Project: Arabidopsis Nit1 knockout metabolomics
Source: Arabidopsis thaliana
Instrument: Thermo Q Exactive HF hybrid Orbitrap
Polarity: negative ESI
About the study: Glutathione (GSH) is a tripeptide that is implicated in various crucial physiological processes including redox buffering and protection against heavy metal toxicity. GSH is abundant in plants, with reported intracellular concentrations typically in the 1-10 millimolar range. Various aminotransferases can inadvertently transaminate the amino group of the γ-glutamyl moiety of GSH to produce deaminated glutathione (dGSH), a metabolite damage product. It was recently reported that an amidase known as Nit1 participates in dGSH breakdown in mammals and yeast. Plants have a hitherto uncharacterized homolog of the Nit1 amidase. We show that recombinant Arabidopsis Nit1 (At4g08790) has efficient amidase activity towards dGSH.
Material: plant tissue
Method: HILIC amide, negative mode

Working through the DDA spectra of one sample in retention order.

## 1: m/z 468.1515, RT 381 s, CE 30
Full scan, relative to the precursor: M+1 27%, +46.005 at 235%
59.0125	100	C2H3O2-
71.0126	71	C3H3O2-
85.0282	7	C4H5O2-
87.0077	6	C3H3O3-
89.0232	94	C3H5O3-
95.0127	6	C5H3O2-
97.0284	16	C5H5O2-
101.0233	48	C4H5O3-
113.0234	34	C5H5O3-
116.0494	57	C8H6N-
119.0339	41	C4H7O4-
143.0339	11	C6H7O4-
158.0605	21	C10H8NO-
161.0446	10	C6H9O5-
170.0606	5	C11H8NO-
172.0762	17	C11H10NO-
179.0556	40	C6H11O6-
186.0556	8	C11H8NO2-
188.0712	81	C11H10NO2-
200.0715	11
204.0663	77
210.0558	16
216.0662	6	C12H10NO3-
218.0819	12	C12H12NO3-
226.0871	20
246.0770	17
288.0880	5
468.1525	30
Which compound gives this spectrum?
Ion C21H26NO11-, likely [M-H]- of C21H27NO11; structure open.

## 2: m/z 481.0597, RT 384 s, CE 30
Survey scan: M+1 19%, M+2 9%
74.9897	12	C2H3OS-
79.9561	13
80.9640	2	HO3S-
84.0442	2	C4H6NO-
95.9511	29
96.9589	100	HO4S-
116.0166	5	C4H6NOS-
122.0237	89	C6H4NO2-
179.9967	6	C4H6NO5S-
194.0491	5
195.9739	52
201.9810	2
241.0020	2
259.0127	4
358.0280	10
481.0595	27	precursor
Annotation?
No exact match. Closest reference: Glucomalcomiin, O=C(OCCCC(=NOS(=O)(=O)O)SC1OC(CO)C(O)C(O)C1O)c1ccccc1 ([M-H]- 480.0640), shifted by +0.9952 (+N -CH). 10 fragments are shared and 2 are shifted. Likely C16H22N2O11S2, observed as [M-H]-.

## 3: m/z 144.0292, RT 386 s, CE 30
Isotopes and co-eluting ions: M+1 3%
72.0078	27	C2H2NO2- loss of C3H4O2
100.0027	100	C3H2NO3- loss of C2H4O
144.0316	6
Which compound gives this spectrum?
Ion C5H6NO4-, likely [M-H]- of C5H7NO4; structure open.
